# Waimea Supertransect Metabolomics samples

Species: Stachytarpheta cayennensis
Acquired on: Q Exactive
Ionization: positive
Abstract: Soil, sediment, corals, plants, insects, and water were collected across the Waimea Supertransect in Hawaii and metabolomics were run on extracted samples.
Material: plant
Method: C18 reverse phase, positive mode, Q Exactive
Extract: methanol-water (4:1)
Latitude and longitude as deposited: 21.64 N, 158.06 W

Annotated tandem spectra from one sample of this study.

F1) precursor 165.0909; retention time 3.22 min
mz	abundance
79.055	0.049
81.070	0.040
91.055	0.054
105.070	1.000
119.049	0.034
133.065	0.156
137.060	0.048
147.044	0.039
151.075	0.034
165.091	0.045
Ion formula C10H13O2+; adduct and structure open.
Annotated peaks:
79.055 = C6H7+
81.070 = C6H9+
91.055 = C7H7+
105.070 = C8H9+
133.065 = C9H9O+
137.060 = C8H9O2+
165.091 = C10H13O2+ (precursor)

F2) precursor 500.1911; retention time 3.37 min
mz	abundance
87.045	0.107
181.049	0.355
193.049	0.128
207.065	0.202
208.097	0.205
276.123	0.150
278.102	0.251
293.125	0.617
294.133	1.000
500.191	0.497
The ion is best explained as C26H30NO9+.
Annotated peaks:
87.045 = C4H7O2+
181.049 = C9H9O4+
193.049 = C10H9O4+
207.065 = C11H11O4+
208.097 = C11H14NO3+
276.123 = C15H18NO4+
278.102 = C14H16NO5+
293.125 = C15H19NO5+•
294.133 = C15H20NO5+
500.191 = C26H30NO9+ (precursor)

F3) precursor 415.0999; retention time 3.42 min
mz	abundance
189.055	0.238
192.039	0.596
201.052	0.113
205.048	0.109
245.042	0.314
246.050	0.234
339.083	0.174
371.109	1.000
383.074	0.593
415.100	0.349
C19H20NaO9+; most likely C19H20O9 as [M+Na]+. No structure assigned.
Annotated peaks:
189.055 = C11H9O3+
192.039 = C8H9NaO4+•
201.052 = C10H10NaO3+
205.048 = C9H10NaO4+
245.042 = C11H10NaO5+
246.050 = C11H11NaO5+•
371.109 = C18H20NaO7+
383.074 = C18H16NaO8+
415.100 = C19H20NaO9+ (precursor)

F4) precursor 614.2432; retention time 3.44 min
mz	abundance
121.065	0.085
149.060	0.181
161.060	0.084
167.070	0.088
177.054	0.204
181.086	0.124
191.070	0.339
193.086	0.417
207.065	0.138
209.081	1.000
C28H40NO14+; most likely C28H36O14 as [M+NH4]+. No structure assigned.
Annotated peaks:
121.065 = C8H9O+
149.060 = C9H9O2+
161.060 = C10H9O2+
167.070 = C9H11O3+
177.054 = C10H9O3+
181.086 = C10H13O3+
191.070 = C11H11O3+
193.086 = C11H13O3+
207.065 = C11H11O4+
209.081 = C11H13O4+

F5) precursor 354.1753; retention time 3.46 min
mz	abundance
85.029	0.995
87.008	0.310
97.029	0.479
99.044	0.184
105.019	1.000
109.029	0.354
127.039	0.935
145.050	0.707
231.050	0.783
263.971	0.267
C14H28NO9+; most likely C14H24O9 as [M+NH4]+. No structure assigned.
Structure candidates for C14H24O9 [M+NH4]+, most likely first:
CC(C)CCOC1OC(COC(=O)CC(=O)O)C(O)C(O)C1O (in silico), p=0.07
CCCCCOC1OC(COC(=O)CC(=O)O)C(O)C(O)C1O (in silico), p=0.05
other, p=0.88
Annotated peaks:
85.029 = C4H5O2+
87.008 = C3H3O3+
97.029 = C5H5O2+
99.044 = C5H7O2+
105.019 = C3H5O4+
109.029 = C6H5O2+
127.039 = C6H7O3+
145.050 = C6H9O4+

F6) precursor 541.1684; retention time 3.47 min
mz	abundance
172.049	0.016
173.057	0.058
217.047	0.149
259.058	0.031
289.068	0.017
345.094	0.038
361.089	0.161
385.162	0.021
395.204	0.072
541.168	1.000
C26H30NaO11+; most likely C26H30O11 as [M+Na]+. No structure assigned.
Annotated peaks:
173.057 = C9H10NaO2+
217.047 = C10H10NaO4+
259.058 = C12H12NaO5+
345.094 = C16H18NaO7+
361.089 = C16H18NaO8+
385.162 = C20H26NaO6+
541.168 = C26H30NaO11+ (precursor)

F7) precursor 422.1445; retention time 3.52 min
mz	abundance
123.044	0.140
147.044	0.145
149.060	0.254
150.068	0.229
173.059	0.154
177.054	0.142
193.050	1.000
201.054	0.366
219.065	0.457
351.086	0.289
Ion formula C20H24NO9+; adduct and structure open.
Annotated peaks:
123.044 = C7H7O2+
147.044 = C9H7O2+
149.060 = C9H9O2+
150.068 = C9H10O2+•
173.059 = C11H9O2+
177.054 = C10H9O3+
193.050 = C10H9O4+
201.054 = C12H9O3+
219.065 = C12H11O4+
351.086 = C20H15O6+

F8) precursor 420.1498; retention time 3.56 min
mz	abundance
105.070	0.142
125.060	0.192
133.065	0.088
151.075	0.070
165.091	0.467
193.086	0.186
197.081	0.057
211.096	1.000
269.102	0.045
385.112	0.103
Tentative composition C17H26NO11+.
Annotated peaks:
105.070 = C8H9+
125.060 = C7H9O2+
133.065 = C9H9O+
151.075 = C9H11O2+
165.091 = C10H13O2+
193.086 = C11H13O3+
197.081 = C10H13O4+
211.096 = C11H15O4+
269.102 = C13H17O6+
385.112 = C17H21O10+
